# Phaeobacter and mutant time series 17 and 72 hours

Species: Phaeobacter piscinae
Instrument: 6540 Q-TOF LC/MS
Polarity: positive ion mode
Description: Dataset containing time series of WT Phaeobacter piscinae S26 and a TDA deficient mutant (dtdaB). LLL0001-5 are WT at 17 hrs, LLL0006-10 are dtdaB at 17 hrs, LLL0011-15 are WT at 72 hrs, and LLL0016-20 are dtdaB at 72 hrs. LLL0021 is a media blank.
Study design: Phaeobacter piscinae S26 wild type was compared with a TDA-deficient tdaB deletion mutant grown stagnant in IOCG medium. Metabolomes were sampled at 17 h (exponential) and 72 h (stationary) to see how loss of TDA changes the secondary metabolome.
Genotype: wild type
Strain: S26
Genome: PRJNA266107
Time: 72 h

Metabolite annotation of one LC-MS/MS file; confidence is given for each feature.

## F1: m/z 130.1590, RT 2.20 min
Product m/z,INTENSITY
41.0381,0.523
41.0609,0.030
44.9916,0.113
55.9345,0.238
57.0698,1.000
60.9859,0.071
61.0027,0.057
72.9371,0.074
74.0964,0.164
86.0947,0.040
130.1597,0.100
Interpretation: The ion is C8H20N+. Class: Organonitrogen compounds.
Peak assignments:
m/z 130.1597 C8H20N+ (precursor)
m/z 74.0964 C4H12N+
m/z 57.0698 C4H9+
m/z 41.0381 C3H5+

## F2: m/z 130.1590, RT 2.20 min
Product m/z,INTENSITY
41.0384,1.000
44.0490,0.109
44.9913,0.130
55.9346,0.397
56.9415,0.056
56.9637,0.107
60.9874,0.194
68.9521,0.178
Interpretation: The ion is C8H20N+.
Peak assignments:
m/z 44.0490 C2H6N+
m/z 41.0384 C3H5+

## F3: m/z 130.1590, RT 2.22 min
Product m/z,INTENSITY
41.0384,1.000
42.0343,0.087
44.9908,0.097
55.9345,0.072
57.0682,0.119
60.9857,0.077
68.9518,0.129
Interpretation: The ion is C8H20N+.
Peak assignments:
m/z 41.0384 C3H5+

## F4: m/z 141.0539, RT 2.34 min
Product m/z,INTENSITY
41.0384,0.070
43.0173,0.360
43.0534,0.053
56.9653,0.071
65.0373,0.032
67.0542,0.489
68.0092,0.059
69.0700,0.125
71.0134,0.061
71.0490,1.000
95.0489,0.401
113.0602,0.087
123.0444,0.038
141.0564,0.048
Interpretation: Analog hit: patulin | O=C1C=C2C(=CCOC2O)O1 | [M+H]+ | delta -13.9793 | +H2 -O. (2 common, 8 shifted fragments) That gives C7H8O3 ([M+H]+). Treat the relationship as a lead only.
Peak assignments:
m/z 123.0444 C7H7O2+
m/z 113.0602 C6H9O2+
m/z 95.0489 C6H7O+
m/z 71.0490 C4H7O+
m/z 71.0134 C3H3O2+
m/z 69.0700 C5H9+
m/z 67.0542 C5H7+
m/z 43.0534 C3H7+
m/z 41.0384 C3H5+

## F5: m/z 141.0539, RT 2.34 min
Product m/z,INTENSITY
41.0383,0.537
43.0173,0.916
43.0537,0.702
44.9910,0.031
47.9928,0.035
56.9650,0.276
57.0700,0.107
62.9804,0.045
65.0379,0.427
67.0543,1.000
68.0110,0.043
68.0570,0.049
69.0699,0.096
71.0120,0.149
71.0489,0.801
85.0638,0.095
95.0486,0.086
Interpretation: The ion is C7H9O3+.
Peak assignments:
m/z 95.0486 C6H7O+
m/z 85.0638 C5H9O+
m/z 71.0489 C4H7O+
m/z 71.0120 C3H3O2+
m/z 69.0699 C5H9+
m/z 67.0543 C5H7+
m/z 65.0379 C5H5+
m/z 57.0700 C4H9+
m/z 43.0537 C3H7+
m/z 43.0173 C2H3O+
m/z 41.0383 C3H5+

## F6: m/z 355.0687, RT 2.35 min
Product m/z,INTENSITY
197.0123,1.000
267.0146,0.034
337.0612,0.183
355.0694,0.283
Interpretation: Not annotated.

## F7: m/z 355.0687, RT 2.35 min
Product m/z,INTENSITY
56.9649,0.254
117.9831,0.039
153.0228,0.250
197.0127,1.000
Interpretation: No confident match or formula.

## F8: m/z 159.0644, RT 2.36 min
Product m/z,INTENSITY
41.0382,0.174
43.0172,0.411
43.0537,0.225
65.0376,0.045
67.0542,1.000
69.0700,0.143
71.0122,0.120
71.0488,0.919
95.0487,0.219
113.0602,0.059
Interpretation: Likely formula C7H10O4 ([M+H]+, ion C7H11O4+).
Peak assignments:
m/z 113.0602 C6H9O2+
m/z 95.0487 C6H7O+
m/z 71.0488 C4H7O+
m/z 71.0122 C3H3O2+
m/z 69.0700 C5H9+
m/z 67.0542 C5H7+
m/z 65.0376 C5H5+
m/z 43.0537 C3H7+
m/z 43.0172 C2H3O+
m/z 41.0382 C3H5+
